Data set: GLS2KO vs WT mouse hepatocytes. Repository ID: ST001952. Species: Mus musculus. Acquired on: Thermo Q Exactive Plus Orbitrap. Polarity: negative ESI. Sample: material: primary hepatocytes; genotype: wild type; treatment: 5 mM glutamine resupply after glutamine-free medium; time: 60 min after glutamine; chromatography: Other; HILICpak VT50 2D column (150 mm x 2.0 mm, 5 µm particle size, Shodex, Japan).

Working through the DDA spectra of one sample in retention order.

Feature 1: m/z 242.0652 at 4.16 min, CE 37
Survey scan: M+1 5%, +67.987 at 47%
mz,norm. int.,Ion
80.9877,11,
102.0563,100,C4H8NO2-
130.9030,11,
168.0433,10,
170.0440,21,C5H9NNaO4-
174.0777,16,C7H12NO4-
179.1861,10,
Result: Ion C8H13NNaO6-, likely [M-H+HCOONa]- of C7H13NO4; structure open. This ion alone may not settle the call. Confidence 0.92.

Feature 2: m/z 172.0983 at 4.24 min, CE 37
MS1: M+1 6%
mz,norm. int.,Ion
70.9716,19,
70.9756,23,
84.0821,48,C5H10N-
85.0297,100,C4H5O2-
86.0615,10,C4H8NO-
172.0988,96,C8H14NO3- precursor
Result: Ion C8H14NO3-, likely [M-H]- of C8H15NO3; structure open. Confidence 0.98.
Chance of each structure for C8H15NO3 [M-H]-: CC(C)(C(=O)O)N1CCOCC1: 0.30; 4-morpholin-4-ylbutanoic acid, O=C(O)CCCN1CCOCC1: 0.06; not listed: 0.64

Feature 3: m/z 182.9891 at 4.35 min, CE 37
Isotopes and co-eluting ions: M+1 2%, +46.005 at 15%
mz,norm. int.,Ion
51.9262,5,
68.9960,71,CF3-
112.9859,100,C2F3O2-
164.9422,5,
Result: Composition C3HF6O2-; not identified further. Confidence 0.95.

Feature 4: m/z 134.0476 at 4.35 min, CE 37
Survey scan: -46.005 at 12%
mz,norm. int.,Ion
70.9281,31,
92.0256,8,C4H2N3-
107.0365,41,C4H3N4-
134.0477,100,C5H4N5- precursor
Result: Composition C5H4N5-; not identified further. Confidence 1.00.

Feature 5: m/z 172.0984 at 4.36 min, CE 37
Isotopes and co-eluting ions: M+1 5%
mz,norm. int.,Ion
52.9911,2,
75.0088,5,C2H3O3-
102.0563,100,C4H8NO2-
165.9730,3,
Result: Ion C8H14NO3-, likely [M-H]- of C8H15NO3; structure open. Confidence 0.90.

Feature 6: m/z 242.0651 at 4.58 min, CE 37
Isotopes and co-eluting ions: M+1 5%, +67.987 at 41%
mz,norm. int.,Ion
102.0561,100,C4H8NO2-
170.0440,22,C5H9NNaO4-
174.0776,26,C7H12NO4-
219.2571,11,
Result: Ion C8H13NNaO6-, likely [M-H+HCOONa]- of C7H13NO4; structure open. This ion alone may not settle the call. Confidence 0.92.

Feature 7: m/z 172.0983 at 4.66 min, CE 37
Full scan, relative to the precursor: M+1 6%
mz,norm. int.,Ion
54.9602,7,
57.0345,12,C3H5O-
84.0820,51,C5H10N-
85.0299,94,C4H5O2-
86.0616,7,C4H8NO-
122.9477,7,
130.0877,39,C6H12NO2-
172.0982,100,C8H14NO3- precursor
Result: Ion C8H14NO3-, likely [M-H]- of C8H15NO3; structure open. Confidence 0.97.
Chance of each structure for C8H15NO3 [M-H]-: CC(C)(C(=O)O)N1CCOCC1: 0.32; not listed: 0.68

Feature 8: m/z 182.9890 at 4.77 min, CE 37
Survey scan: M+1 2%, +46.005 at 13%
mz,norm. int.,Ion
68.9959,86,CF3-
102.9801,3,
112.9859,100,C2F3O2-
178.0814,3,
Result: Composition C3HF6O2-; not identified further. Confidence 0.92.

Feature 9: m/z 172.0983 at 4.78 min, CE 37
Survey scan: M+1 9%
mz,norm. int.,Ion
53.0123,1,
75.0089,3,
78.0323,1,
100.0078,2,
102.0563,100,C4H8NO2-
168.9410,1,
Result: Ion C8H14NO3-, likely [M-H]- of C8H15NO3; structure open. Confidence 0.93.

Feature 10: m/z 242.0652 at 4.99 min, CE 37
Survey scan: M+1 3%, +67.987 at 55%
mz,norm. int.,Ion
73.0390,11,
78.9594,16,
102.0563,100,C4H8NO2-
161.0621,7,
170.0443,35,C5H9NNaO4-
174.0780,36,C7H12NO4-
Result: Ion C8H13NNaO6-, likely [M-H+HCOONa]- of C7H13NO4; structure open. This ion alone may not settle the call. Confidence 0.92.

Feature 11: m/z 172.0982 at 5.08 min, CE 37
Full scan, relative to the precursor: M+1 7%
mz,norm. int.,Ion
54.0742,5,
57.0342,5,C3H5O-
84.0819,37,C5H10N-
85.0297,99,C4H5O2-
172.0984,100,C8H14NO3- precursor
Result: Ion C8H14NO3-, likely [M-H]- of C8H15NO3; structure open. Confidence 0.98.
Chance of each structure for C8H15NO3 [M-H]-: CC(C)(C(=O)O)N1CCOCC1: 0.33; not listed: 0.67

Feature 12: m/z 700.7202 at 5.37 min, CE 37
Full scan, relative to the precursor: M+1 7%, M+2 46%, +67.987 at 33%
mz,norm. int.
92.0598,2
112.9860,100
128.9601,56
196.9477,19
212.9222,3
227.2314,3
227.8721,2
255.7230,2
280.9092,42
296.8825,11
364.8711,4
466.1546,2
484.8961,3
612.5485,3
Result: Unknown.

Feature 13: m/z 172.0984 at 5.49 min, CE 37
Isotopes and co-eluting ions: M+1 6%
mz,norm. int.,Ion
57.0345,7,C3H5O-
73.0080,5,
84.0821,29,C5H10N-
85.0298,100,C4H5O2-
86.0616,5,C4H8NO-
153.1931,5,
172.0986,69,C8H14NO3- precursor
Result: Ion C8H14NO3-, likely [M-H]- of C8H15NO3; structure open. Confidence 0.99.
Chance of each structure for C8H15NO3 [M-H]-: CC(C)(C(=O)O)N1CCOCC1: 0.33; not listed: 0.67

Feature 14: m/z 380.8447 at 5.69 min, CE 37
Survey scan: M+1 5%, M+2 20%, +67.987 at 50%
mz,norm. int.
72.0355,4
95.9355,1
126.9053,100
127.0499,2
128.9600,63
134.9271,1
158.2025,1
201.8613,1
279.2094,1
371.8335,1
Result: Not annotated.

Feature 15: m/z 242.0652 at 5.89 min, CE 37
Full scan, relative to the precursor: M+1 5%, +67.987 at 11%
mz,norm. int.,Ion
64.9908,14,
78.9592,51,
87.9102,12,
102.0564,100,C4H8NO2-
105.0138,11,
130.0869,14,C6H12NO2-
158.9432,12,
168.0426,14,C8H8O4-•
170.0451,15,
174.0782,27,C7H12NO4-
Result: Ion C8H13NNaO6-, likely [M-H+HCOONa]- of C7H13NO4; structure open. This ion alone may not settle the call. Confidence 0.92.

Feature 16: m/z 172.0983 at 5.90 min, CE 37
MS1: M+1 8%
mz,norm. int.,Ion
56.9281,3,
57.0345,7,C3H5O-
66.0840,3,
84.0822,37,C5H10N-
84.8937,3,
85.0297,100,C4H5O2-
86.0614,16,C4H8NO-
130.0883,4,
155.9480,4,
172.0985,97,C8H14NO3- precursor
Result: Ion C8H14NO3-, likely [M-H]- of C8H15NO3; structure open. Confidence 0.99.
Chance of each structure for C8H15NO3 [M-H]-: CC(C)(C(=O)O)N1CCOCC1: 0.33; not listed: 0.67

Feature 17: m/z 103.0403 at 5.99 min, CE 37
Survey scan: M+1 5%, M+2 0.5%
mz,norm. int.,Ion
59.0138,100,C2H3O2-
72.0975,4,
103.0403,13,C4H7O3- precursor
Result: Composition C4H7O3-; not identified further. Confidence 1.00.

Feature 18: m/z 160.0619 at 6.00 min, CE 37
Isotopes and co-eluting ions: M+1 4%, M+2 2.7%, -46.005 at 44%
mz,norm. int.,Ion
51.9888,11,
59.0139,100,C2H3O2-
74.0250,74,C2H4NO2-
85.0297,15,C4H5O2-
Result: Composition C6H10NO4-; not identified further. Confidence 1.00.

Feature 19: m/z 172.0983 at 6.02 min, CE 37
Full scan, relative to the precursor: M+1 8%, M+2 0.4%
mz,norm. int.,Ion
75.0088,6,C2H3O3-
102.0563,100,C4H8NO2-
116.0723,3,
Result: Ion C8H14NO3-, likely [M-H]- of C8H15NO3; structure open. Class: Carboxylic acids and derivatives. Confidence 0.98.

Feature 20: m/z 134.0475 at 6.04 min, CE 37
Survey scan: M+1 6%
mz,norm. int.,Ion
59.0245,3,
88.0644,3,
92.0257,5,C4H2N3-
107.0367,30,C4H3N4-
134.0476,100,C5H4N5- precursor
Result: Ion C5H4N5-, likely [M-H]- of C5H5N5; structure open. Confidence 0.98.
Chance of each structure for C5H5N5 [M-H]-: Adenine, Nc1nc[nH]c2ncnc1-2: 0.15; 1H-Pyrazolo[3,4-d]pyrimidin-4-amine, Nc1ncnc2[nH]ncc12: 0.08; not listed: 0.77
